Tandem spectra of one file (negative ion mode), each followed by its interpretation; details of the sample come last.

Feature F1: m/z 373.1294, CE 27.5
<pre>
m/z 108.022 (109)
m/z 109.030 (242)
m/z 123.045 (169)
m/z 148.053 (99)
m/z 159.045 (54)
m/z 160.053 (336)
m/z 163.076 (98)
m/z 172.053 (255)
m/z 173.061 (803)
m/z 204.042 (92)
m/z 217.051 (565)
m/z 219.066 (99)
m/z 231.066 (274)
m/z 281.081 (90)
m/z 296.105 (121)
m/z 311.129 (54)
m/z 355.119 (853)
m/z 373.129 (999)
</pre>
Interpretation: C20H21O7-; most likely C20H22O7 as [M-H]-. No structure assigned. Estimated probability 0.99.
Peaks: m/z 373.129 C20H21O7- precursor; m/z 355.119 C20H19O6- loss of H2O; m/z 311.129 C19H19O4- loss of CH2O3; m/z 296.105 C18H16O4-•; m/z 281.081 C17H13O4- loss of C3H8O3; m/z 231.066 C13H11O4-; m/z 219.066 C12H11O4-; m/z 217.051 C12H9O4-; m/z 173.061 C11H9O2-; m/z 172.053 C11H8O2-•; m/z 163.076 C10H11O2-; m/z 160.053 C10H8O2-•; m/z 159.045 C10H7O2-; m/z 148.053 C9H8O2-•; m/z 123.045 C7H7O2-; m/z 109.030 C6H5O2-; m/z 108.022 C6H4O2-•
Ranked candidates for C20H22O7 [M-H]-: Hydroxymatairesinol, COc1cc(CC2C(=O)OCC2C(O)c2ccc(O)c(OC)c2)ccc1O: 0.18; other: 0.82

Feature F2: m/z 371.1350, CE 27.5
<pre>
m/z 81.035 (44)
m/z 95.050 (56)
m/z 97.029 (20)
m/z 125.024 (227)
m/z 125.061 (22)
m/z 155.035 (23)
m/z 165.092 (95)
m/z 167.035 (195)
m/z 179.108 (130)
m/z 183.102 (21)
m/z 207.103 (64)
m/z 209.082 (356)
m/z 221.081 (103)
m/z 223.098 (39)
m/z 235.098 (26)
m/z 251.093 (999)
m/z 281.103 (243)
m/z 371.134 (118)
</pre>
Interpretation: C17H23O9-; most likely C17H24O9 as [M-H]-. No structure assigned. Estimated probability 1.00.
Peaks: m/z 371.134 C17H23O9- precursor; m/z 281.103 C14H17O6- loss of C3H6O3; m/z 251.093 C13H15O5-; m/z 221.081 C12H13O4-; m/z 209.082 C11H13O4-; m/z 207.103 C12H15O3-; m/z 179.108 C11H15O2-; m/z 167.035 C8H7O4-; m/z 165.092 C10H13O2-; m/z 125.024 C6H5O3-; m/z 95.050 C6H7O-; m/z 81.035 C5H5O-

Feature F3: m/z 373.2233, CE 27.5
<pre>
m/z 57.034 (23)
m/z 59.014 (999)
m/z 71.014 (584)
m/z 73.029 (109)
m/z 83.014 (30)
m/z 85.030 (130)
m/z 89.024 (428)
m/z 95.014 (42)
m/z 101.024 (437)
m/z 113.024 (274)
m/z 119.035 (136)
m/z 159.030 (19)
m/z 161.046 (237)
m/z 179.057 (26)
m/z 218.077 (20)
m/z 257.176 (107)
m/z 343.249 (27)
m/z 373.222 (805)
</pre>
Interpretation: C19H33O7-; most likely C19H34O7 as [M-H]-. No structure assigned. Estimated probability 0.97.
Peaks: m/z 373.222 C19H33O7- precursor; m/z 257.176 C14H25O4-; m/z 161.046 C6H9O5-; m/z 119.035 C4H7O4-; m/z 113.024 C5H5O3-; m/z 101.024 C4H5O3-; m/z 95.014 C5H3O2-; m/z 89.024 C3H5O3-; m/z 85.030 C4H5O2-; m/z 73.029 C3H5O2-; m/z 71.014 C3H3O2-; m/z 59.014 C2H3O2-

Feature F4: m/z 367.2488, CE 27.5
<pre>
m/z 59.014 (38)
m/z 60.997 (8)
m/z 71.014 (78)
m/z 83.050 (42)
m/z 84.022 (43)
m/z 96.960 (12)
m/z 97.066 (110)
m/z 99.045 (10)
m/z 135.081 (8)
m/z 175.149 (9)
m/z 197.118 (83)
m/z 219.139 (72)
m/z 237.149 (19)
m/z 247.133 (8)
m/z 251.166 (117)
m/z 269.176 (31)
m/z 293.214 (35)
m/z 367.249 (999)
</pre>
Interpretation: Ion formula C21H35O5-; adduct and structure open. Estimated probability 1.00.
Peaks: m/z 367.249 C21H35O5- precursor; m/z 269.176 C15H25O4- loss of C6H10O; m/z 251.166 C15H23O3-; m/z 237.149 C14H21O3-; m/z 219.139 C14H19O2-; m/z 197.118 C11H17O3-; m/z 175.149 C13H19-; m/z 135.081 C9H11O-; m/z 99.045 C5H7O2-; m/z 97.066 C6H9O-; m/z 83.050 C5H7O-; m/z 71.014 C3H3O2-; m/z 59.014 C2H3O2-

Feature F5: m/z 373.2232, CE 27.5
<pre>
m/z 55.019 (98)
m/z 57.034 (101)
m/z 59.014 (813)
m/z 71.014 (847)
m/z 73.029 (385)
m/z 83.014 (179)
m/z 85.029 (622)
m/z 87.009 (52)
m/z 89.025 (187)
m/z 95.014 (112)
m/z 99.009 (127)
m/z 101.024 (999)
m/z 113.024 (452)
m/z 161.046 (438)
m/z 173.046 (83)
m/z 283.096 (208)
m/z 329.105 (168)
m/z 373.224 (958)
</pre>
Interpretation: C19H33O7-; most likely C19H34O7 as [M-H]-. No structure assigned. Estimated probability 0.98.
Peaks: m/z 373.224 C19H33O7- precursor; m/z 173.046 C7H9O5-; m/z 161.046 C6H9O5-; m/z 113.024 C5H5O3-; m/z 101.024 C4H5O3-; m/z 99.009 C4H3O3-; m/z 95.014 C5H3O2-; m/z 89.025 C3H5O3-; m/z 87.009 C3H3O3-; m/z 85.029 C4H5O2-; m/z 83.014 C4H3O2-; m/z 73.029 C3H5O2-; m/z 71.014 C3H3O2-; m/z 59.014 C2H3O2-; m/z 57.034 C3H5O-; m/z 55.019 C3H3O-

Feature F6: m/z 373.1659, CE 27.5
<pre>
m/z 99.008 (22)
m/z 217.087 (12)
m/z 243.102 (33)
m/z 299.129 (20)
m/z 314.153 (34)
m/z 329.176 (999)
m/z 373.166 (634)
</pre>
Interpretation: Ion formula C21H25O6-; adduct and structure open. Estimated probability 0.99.
Peaks: m/z 373.166 C21H25O6- precursor; m/z 329.176 C20H25O4- loss of CO2

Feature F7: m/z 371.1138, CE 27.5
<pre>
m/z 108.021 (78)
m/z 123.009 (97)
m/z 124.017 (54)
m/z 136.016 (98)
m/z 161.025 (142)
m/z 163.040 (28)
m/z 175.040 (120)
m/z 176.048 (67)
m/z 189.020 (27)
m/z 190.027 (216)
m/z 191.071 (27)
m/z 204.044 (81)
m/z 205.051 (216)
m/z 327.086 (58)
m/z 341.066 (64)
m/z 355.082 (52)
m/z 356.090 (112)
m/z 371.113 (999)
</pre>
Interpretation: C20H19O7-; most likely C20H20O7 as [M-H]-. No structure assigned. Estimated probability 0.99.
Peaks: m/z 371.113 C20H19O7- precursor; m/z 356.090 C19H16O7-•; m/z 355.082 C19H15O7- loss of CH4; m/z 341.066 C18H13O7- loss of C2H6; m/z 205.051 C11H9O4-; m/z 204.044 C11H8O4-•; m/z 191.071 C11H11O3-; m/z 190.027 C10H6O4-•; m/z 176.048 C10H8O3-•; m/z 175.040 C10H7O3-; m/z 163.040 C9H7O3-; m/z 161.025 C9H5O3-; m/z 136.016 C7H4O3-•; m/z 124.017 C6H4O3-•; m/z 108.021 C6H4O2-•

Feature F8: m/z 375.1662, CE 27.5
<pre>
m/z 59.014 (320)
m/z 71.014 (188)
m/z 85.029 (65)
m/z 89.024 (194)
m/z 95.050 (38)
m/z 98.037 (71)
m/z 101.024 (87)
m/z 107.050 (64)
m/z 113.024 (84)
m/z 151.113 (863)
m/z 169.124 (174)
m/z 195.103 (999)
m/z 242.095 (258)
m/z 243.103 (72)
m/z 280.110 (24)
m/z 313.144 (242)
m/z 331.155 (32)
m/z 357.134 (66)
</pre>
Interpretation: Ion formula C17H27O9-; adduct and structure open. Estimated probability 1.00.
Peaks: m/z 243.103 C15H15O3-; m/z 242.095 C15H14O3-•; m/z 195.103 C11H15O3-; m/z 169.124 C10H17O2-; m/z 151.113 C10H15O-; m/z 113.024 C5H5O3-; m/z 107.050 C7H7O-; m/z 101.024 C4H5O3-; m/z 89.024 C3H5O3-; m/z 85.029 C4H5O2-; m/z 71.014 C3H3O2-; m/z 59.014 C2H3O2-

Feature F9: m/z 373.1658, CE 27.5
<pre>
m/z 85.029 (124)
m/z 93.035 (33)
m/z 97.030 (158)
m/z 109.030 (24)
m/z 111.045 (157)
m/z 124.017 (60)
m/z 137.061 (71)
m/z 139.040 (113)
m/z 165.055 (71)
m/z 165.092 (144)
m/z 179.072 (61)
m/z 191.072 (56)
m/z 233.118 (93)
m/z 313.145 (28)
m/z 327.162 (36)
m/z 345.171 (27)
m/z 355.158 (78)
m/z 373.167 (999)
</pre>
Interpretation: Ion formula C21H25O6-; adduct and structure open. Estimated probability 1.00.
Peaks: m/z 373.167 C21H25O6- precursor; m/z 345.171 C20H25O5- loss of CO; m/z 313.145 C19H21O4- loss of C2H4O2; m/z 233.118 C14H17O3-; m/z 191.072 C11H11O3-; m/z 179.072 C10H11O3-; m/z 165.092 C10H13O2-; m/z 165.055 C9H9O3-; m/z 139.040 C7H7O3-; m/z 137.061 C8H9O2-; m/z 124.017 C6H4O3-•; m/z 111.045 C6H7O2-; m/z 109.030 C6H5O2-; m/z 97.030 C5H5O2-; m/z 93.035 C6H5O-; m/z 85.029 C4H5O2-

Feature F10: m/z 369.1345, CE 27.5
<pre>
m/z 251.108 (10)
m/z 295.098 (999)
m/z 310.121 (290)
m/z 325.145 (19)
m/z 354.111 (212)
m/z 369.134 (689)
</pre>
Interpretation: Ion formula C21H21O6-; adduct and structure open. Estimated probability 1.00.
Peaks: m/z 369.134 C21H21O6- precursor; m/z 354.111 C20H18O6-•; m/z 310.121 C19H18O4-•; m/z 295.098 C18H15O4- loss of C3H6O2

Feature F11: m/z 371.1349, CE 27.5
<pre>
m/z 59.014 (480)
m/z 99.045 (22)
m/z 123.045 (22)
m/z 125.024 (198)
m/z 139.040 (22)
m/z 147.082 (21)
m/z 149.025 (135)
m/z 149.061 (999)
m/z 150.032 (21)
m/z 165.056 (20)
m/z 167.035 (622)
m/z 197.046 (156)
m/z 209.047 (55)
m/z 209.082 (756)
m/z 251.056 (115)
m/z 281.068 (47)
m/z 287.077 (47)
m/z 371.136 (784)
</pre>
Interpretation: Ion formula C17H23O9-; adduct and structure open. Estimated probability 0.99.
Peaks: m/z 371.136 C17H23O9- precursor; m/z 287.077 C12H15O8- loss of C5H8O; m/z 251.056 C12H11O6-; m/z 209.082 C11H13O4-; m/z 209.047 C10H9O5-; m/z 197.046 C9H9O5-; m/z 167.035 C8H7O4-; m/z 149.061 C9H9O2-; m/z 149.025 C8H5O3-; m/z 125.024 C6H5O3-; m/z 59.014 C2H3O2-

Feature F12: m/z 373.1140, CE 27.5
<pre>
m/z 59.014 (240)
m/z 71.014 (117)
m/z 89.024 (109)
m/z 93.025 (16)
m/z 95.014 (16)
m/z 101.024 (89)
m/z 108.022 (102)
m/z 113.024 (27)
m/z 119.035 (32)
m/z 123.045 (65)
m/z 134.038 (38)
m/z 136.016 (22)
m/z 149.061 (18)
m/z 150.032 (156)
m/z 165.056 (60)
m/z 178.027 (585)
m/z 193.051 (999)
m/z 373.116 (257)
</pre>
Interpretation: C16H21O10-; most likely C16H22O10 as [M-H]-. No structure assigned. Estimated probability 0.99.
Peaks: m/z 373.116 C16H21O10- precursor; m/z 193.051 C10H9O4-; m/z 178.027 C9H6O4-•; m/z 165.056 C9H9O3-; m/z 150.032 C8H6O3-•; m/z 123.045 C7H7O2-; m/z 108.022 C6H4O2-•; m/z 101.024 C4H5O3-; m/z 89.024 C3H5O3-; m/z 71.014 C3H3O2-; m/z 59.014 C2H3O2-
Ranked candidates for C16H22O10 [M-H]-: COc1cc(C(=O)C(O)COC2OC(CO)C(O)C(O)C2O)ccc1O (in silico): 0.15; COc1cc(C(=O)C(CO)OC2OC(CO)C(O)C(O)C2O)ccc1O (in silico): 0.06; other: 0.79

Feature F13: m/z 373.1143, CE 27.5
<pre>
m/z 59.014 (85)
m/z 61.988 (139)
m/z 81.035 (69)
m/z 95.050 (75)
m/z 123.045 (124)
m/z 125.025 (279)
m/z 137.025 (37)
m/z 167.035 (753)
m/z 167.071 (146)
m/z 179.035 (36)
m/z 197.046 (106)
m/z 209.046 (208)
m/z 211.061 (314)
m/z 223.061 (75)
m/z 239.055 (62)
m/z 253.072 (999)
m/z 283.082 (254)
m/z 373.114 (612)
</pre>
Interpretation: Ion formula C16H21O10-; adduct and structure open. Estimated probability 1.00.
Peaks: m/z 373.114 C16H21O10- precursor; m/z 283.082 C13H15O7- loss of C3H6O3; m/z 253.072 C12H13O6-; m/z 239.055 C11H11O6-; m/z 223.061 C11H11O5-; m/z 211.061 C10H11O5-; m/z 209.046 C10H9O5-; m/z 197.046 C9H9O5-; m/z 167.071 C9H11O3-; m/z 167.035 C8H7O4-; m/z 125.025 C6H5O3-; m/z 123.045 C7H7O2-; m/z 95.050 C6H7O-; m/z 81.035 C5H5O-; m/z 59.014 C2H3O2-

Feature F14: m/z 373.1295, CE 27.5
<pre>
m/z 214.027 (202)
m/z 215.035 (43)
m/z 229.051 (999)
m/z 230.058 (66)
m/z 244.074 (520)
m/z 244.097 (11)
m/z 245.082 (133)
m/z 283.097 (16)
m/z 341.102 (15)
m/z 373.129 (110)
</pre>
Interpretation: C20H21O7-; most likely C20H22O7 as [M-H]-. No structure assigned. Estimated probability 0.94.
Peaks: m/z 373.129 C20H21O7- precursor; m/z 245.082 C14H13O4-; m/z 244.074 C14H12O4-•; m/z 229.051 C13H9O4-; m/z 215.035 C12H7O4-

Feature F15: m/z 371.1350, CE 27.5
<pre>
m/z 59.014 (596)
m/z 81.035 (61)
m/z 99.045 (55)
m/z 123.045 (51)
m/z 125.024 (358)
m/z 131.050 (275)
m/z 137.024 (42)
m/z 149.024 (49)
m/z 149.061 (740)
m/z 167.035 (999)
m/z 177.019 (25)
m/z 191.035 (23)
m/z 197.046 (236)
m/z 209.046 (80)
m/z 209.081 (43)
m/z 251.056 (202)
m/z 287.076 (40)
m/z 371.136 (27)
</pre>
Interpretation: Ion formula C17H23O9-; adduct and structure open. Estimated probability 0.99.
Peaks: m/z 371.136 C17H23O9- precursor; m/z 251.056 C12H11O6-; m/z 209.081 C11H13O4-; m/z 209.046 C10H9O5-; m/z 197.046 C9H9O5-; m/z 167.035 C8H7O4-; m/z 149.061 C9H9O2-; m/z 149.024 C8H5O3-; m/z 137.024 C7H5O3-; m/z 131.050 C9H7O-; m/z 125.024 C6H5O3-; m/z 123.045 C7H7O2-; m/z 99.045 C5H7O2-; m/z 81.035 C5H5O-; m/z 59.014 C2H3O2-

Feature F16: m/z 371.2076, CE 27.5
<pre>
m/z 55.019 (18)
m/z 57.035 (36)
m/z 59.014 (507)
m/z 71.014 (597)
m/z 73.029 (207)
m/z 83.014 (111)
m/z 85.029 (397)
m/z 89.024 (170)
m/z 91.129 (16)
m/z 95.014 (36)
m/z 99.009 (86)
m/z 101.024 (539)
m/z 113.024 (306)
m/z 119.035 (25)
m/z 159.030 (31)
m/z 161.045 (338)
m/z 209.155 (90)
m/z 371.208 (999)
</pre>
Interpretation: C19H31O7-; most likely C19H32O7 as [M-H]-. No structure assigned. Estimated probability 0.99.
Peaks: m/z 371.208 C19H31O7- precursor; m/z 209.155 C13H21O2-; m/z 161.045 C6H9O5-; m/z 159.030 C6H7O5-; m/z 119.035 C4H7O4-; m/z 113.024 C5H5O3-; m/z 101.024 C4H5O3-; m/z 99.009 C4H3O3-; m/z 95.014 C5H3O2-; m/z 89.024 C3H5O3-; m/z 85.029 C4H5O2-; m/z 83.014 C4H3O2-; m/z 73.029 C3H5O2-; m/z 71.014 C3H3O2-; m/z 59.014 C2H3O2-; m/z 57.035 C3H5O-

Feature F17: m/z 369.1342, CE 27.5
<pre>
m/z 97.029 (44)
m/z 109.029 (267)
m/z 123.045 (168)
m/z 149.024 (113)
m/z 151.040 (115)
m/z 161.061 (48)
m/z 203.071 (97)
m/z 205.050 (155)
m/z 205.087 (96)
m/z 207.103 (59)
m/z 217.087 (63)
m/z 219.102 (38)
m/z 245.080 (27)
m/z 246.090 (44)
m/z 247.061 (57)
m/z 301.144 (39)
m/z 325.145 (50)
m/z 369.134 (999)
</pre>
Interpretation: C21H21O6-; most likely C21H22O6 as [M-H]-. No structure assigned. Estimated probability 0.94.
Peaks: m/z 369.134 C21H21O6- precursor; m/z 325.145 C20H21O4- loss of CO2; m/z 247.061 C13H11O5-; m/z 246.090 C14H14O4-•; m/z 219.102 C13H15O3-; m/z 217.087 C13H13O3-; m/z 207.103 C12H15O3-; m/z 205.087 C12H13O3-; m/z 205.050 C11H9O4-; m/z 203.071 C12H11O3-; m/z 161.061 C10H9O2-; m/z 151.040 C8H7O3-; m/z 149.024 C8H5O3-; m/z 123.045 C7H7O2-; m/z 109.029 C6H5O2-; m/z 97.029 C5H5O2-

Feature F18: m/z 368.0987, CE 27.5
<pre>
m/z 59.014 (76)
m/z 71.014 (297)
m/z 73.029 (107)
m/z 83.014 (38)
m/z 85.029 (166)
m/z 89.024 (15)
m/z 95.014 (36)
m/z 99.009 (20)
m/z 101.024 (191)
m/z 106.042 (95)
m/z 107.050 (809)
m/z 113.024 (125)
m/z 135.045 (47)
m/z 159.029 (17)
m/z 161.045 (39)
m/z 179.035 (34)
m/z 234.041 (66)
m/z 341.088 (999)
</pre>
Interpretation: C16H18NO9-; most likely C16H19NO9 as [M-H]-. No structure assigned. Estimated probability 0.94.
Peaks: m/z 341.088 C15H17O9- loss of HCN; m/z 234.041 C11H8NO5-; m/z 135.045 C8H7O2-; m/z 113.024 C5H5O3-; m/z 107.050 C7H7O-; m/z 101.024 C4H5O3-; m/z 85.029 C4H5O2-; m/z 73.029 C3H5O2-; m/z 71.014 C3H3O2-; m/z 59.014 C2H3O2-
Ranked candidates for C16H19NO9 [M-H]-: N#CC(O)(Cc1ccc(OC2OC(CO)C(O)C(O)C2O)cc1)C(=O)O (in silico): 0.11; other: 0.89

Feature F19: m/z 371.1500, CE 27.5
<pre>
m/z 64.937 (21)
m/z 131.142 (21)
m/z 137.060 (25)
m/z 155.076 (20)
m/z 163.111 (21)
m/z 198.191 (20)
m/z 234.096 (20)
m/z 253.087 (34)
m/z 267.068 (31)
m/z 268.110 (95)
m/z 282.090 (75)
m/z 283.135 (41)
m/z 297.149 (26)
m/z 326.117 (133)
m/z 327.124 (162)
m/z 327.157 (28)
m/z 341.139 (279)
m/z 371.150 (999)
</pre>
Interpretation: C21H23O6-; most likely C21H24O6 as [M-H]-. No structure assigned. Estimated probability 0.95.
Peaks: m/z 371.150 C21H23O6- precursor; m/z 341.139 C20H21O5- loss of CH2O; m/z 327.124 C19H19O5- loss of C2H4O; m/z 326.117 C19H18O5-•; m/z 297.149 C19H21O3- loss of C2H2O3; m/z 283.135 C18H19O3- loss of C3H4O3; m/z 282.090 C17H14O4-•; m/z 268.110 C17H16O3-•; m/z 267.068 C16H11O4-; m/z 253.087 C16H13O3-; m/z 137.060 C8H9O2-

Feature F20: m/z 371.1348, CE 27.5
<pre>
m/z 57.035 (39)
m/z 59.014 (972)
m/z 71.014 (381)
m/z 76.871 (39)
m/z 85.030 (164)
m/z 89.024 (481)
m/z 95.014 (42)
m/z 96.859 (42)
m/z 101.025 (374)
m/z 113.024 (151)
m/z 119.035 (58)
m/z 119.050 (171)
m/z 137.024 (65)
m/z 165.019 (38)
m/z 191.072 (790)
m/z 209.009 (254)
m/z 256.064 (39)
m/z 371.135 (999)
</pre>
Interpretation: C17H23O9-; most likely C17H24O9 as [M-H]-. No structure assigned. Estimated probability 0.94.
Peaks: m/z 371.135 C17H23O9- precursor; m/z 209.009 C9H5O6-; m/z 191.072 C11H11O3-; m/z 137.024 C7H5O3-; m/z 119.050 C8H7O-; m/z 119.035 C4H7O4-; m/z 113.024 C5H5O3-; m/z 101.025 C4H5O3-; m/z 95.014 C5H3O2-; m/z 89.024 C3H5O3-; m/z 85.030 C4H5O2-; m/z 71.014 C3H3O2-; m/z 59.014 C2H3O2-; m/z 57.035 C3H5O-

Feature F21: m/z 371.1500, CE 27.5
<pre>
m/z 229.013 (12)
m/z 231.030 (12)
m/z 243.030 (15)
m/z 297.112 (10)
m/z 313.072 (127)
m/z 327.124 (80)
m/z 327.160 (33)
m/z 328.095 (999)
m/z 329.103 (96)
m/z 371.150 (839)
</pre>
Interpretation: C21H23O6-; most likely C21H24O6 as [M-H]-. No structure assigned. Estimated probability 0.99.
Peaks: m/z 371.150 C21H23O6- precursor; m/z 329.103 C18H17O6- loss of C3H6; m/z 328.095 C18H16O6-•; m/z 327.124 C19H19O5- loss of C2H4O; m/z 313.072 C17H13O6- loss of C4H10
Ranked candidates for C21H24O6 [M-H]-: Monankarin C, Cc1c(O)c(C)c2oc(=O)c(C3=CC(=O)CC(C)O3)cc2c1C(C)C(C)O: 0.05; COC1=C(C(C)C)C(=O)C2=C(C1=O)C1(C)CCC(=O)C(C)(C)C1=C(O)C2=O (in silico): 0.05; other: 0.90

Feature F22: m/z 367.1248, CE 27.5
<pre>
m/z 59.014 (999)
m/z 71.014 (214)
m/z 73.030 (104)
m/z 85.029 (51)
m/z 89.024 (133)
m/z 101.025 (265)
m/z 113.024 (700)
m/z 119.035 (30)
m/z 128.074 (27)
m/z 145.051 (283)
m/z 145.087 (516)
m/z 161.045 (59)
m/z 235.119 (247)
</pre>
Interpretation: Ion formula C14H23O11-; adduct and structure open. Estimated probability 0.99.
Peaks: m/z 235.119 C10H19O6-; m/z 161.045 C6H9O5-; m/z 145.087 C7H13O3-; m/z 145.051 C6H9O4-; m/z 113.024 C5H5O3-; m/z 101.025 C4H5O3-; m/z 89.024 C3H5O3-; m/z 85.029 C4H5O2-; m/z 73.030 C3H5O2-; m/z 71.014 C3H3O2-; m/z 59.014 C2H3O2-

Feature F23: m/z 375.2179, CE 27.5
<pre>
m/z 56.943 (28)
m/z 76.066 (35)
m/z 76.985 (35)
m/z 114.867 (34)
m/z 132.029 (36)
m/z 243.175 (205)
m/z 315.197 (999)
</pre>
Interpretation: Ion formula C22H31O5-; adduct and structure open. Estimated probability 0.99.
Peaks: m/z 315.197 C20H27O3- loss of C2H4O2; m/z 243.175 C17H23O-

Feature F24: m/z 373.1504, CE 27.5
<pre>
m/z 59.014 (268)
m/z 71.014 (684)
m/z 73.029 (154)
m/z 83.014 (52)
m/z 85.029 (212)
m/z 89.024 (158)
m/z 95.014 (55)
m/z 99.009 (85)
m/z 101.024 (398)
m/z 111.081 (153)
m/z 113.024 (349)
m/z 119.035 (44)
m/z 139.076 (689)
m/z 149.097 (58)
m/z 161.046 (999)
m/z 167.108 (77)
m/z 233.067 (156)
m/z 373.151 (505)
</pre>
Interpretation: C17H25O9-; most likely C17H26O9 as [M-H]-. No structure assigned. Estimated probability 0.97.
Peaks: m/z 373.151 C17H25O9- precursor; m/z 233.067 C9H13O7-; m/z 167.108 C10H15O2-; m/z 161.046 C6H9O5-; m/z 149.097 C10H13O-; m/z 139.076 C8H11O2-; m/z 119.035 C4H7O4-; m/z 113.024 C5H5O3-; m/z 111.081 C7H11O-; m/z 101.024 C4H5O3-; m/z 99.009 C4H3O3-; m/z 95.014 C5H3O2-; m/z 89.024 C3H5O3-; m/z 85.029 C4H5O2-; m/z 83.014 C4H3O2-; m/z 73.029 C3H5O2-; m/z 71.014 C3H3O2-; m/z 59.014 C2H3O2-

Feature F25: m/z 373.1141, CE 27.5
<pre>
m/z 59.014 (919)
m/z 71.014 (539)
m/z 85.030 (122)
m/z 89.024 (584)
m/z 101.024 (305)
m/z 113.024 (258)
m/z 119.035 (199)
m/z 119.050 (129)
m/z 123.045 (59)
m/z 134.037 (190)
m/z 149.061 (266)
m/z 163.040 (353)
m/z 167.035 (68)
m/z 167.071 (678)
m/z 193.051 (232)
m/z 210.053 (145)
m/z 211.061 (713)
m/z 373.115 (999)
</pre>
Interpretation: C16H21O10-; most likely C16H22O10 as [M-H]-. No structure assigned. Estimated probability 0.97.
Peaks: m/z 373.115 C16H21O10- precursor; m/z 211.061 C10H11O5-; m/z 210.053 C10H10O5-•; m/z 193.051 C10H9O4-; m/z 167.071 C9H11O3-; m/z 167.035 C8H7O4-; m/z 163.040 C9H7O3-; m/z 149.061 C9H9O2-; m/z 134.037 C8H6O2-•; m/z 123.045 C7H7O2-; m/z 119.050 C8H7O-; m/z 119.035 C4H7O4-; m/z 113.024 C5H5O3-; m/z 101.024 C4H5O3-; m/z 89.024 C3H5O3-; m/z 85.030 C4H5O2-; m/z 71.014 C3H3O2-; m/z 59.014 C2H3O2-
Ranked candidates for C16H22O10 [M-H]-: Geniposidic acid, O=C(O)C1=COC(OC2OC(CO)C(O)C(O)C2O)C2C(CO)=CCC12: 0.10; other: 0.90

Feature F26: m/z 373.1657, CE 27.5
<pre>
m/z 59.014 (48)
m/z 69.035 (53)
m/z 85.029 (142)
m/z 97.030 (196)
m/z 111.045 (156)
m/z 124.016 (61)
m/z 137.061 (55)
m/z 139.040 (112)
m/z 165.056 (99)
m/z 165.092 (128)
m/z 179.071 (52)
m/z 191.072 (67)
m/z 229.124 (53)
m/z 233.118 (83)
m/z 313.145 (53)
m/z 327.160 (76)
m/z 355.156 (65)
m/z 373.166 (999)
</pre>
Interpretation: Ion formula C21H25O6-; adduct and structure open. Estimated probability 1.00.
Peaks: m/z 373.166 C21H25O6- precursor; m/z 355.156 C21H23O5- loss of H2O; m/z 327.160 C20H23O4- loss of CH2O2; m/z 313.145 C19H21O4- loss of C2H4O2; m/z 233.118 C14H17O3-; m/z 229.124 C15H17O2-; m/z 191.072 C11H11O3-; m/z 179.071 C10H11O3-; m/z 165.092 C10H13O2-; m/z 165.056 C9H9O3-; m/z 139.040 C7H7O3-; m/z 137.061 C8H9O2-; m/z 124.016 C6H4O3-•; m/z 111.045 C6H7O2-; m/z 97.030 C5H5O2-; m/z 85.029 C4H5O2-; m/z 69.035 C4H5O-; m/z 59.014 C2H3O2-

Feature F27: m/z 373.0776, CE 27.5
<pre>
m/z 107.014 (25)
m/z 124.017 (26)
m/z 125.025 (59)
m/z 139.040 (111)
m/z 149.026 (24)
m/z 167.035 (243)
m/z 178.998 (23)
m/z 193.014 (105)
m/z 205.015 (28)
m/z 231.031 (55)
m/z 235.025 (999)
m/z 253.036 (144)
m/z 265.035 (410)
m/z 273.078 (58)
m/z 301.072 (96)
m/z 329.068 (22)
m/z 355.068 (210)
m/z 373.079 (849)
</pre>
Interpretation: C15H17O11-; most likely C15H18O11 as [M-H]-. No structure assigned. Estimated probability 0.97.
Peaks: m/z 373.079 C15H17O11- precursor; m/z 355.068 C15H15O10- loss of H2O; m/z 265.035 C12H9O7-; m/z 253.036 C11H9O7-; m/z 235.025 C11H7O6-; m/z 193.014 C9H5O5-; m/z 167.035 C8H7O4-; m/z 139.040 C7H7O3-; m/z 125.025 C6H5O3-

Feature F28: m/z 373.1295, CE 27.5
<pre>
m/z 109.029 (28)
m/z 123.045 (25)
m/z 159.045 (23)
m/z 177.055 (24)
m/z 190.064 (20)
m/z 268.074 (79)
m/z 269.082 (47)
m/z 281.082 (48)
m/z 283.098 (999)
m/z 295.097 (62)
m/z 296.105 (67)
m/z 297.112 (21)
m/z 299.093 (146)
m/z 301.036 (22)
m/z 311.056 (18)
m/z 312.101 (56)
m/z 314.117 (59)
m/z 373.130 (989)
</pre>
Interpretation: Ion formula C20H21O7-; adduct and structure open. Estimated probability 1.00.
Peaks: m/z 373.130 C20H21O7- precursor; m/z 299.093 C17H15O5- loss of C3H6O2; m/z 295.097 C18H15O4- loss of C2H6O3; m/z 283.098 C17H15O4- loss of C3H6O3; m/z 281.082 C17H13O4- loss of C3H8O3; m/z 269.082 C16H13O4-

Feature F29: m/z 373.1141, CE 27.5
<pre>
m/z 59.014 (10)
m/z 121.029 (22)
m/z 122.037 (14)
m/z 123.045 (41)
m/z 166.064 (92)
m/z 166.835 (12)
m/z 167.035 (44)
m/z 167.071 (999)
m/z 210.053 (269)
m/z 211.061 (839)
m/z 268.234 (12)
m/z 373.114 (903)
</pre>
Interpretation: C16H21O10-; most likely C16H22O10 as [M-H]-. No structure assigned. Estimated probability 0.99.
Peaks: m/z 373.114 C16H21O10- precursor; m/z 211.061 C10H11O5-; m/z 210.053 C10H10O5-•; m/z 167.071 C9H11O3-; m/z 167.035 C8H7O4-; m/z 123.045 C7H7O2-

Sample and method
Organism listed for the study: Taxus wallichiana var. chinensis
Instrument: Q Exactive
Title: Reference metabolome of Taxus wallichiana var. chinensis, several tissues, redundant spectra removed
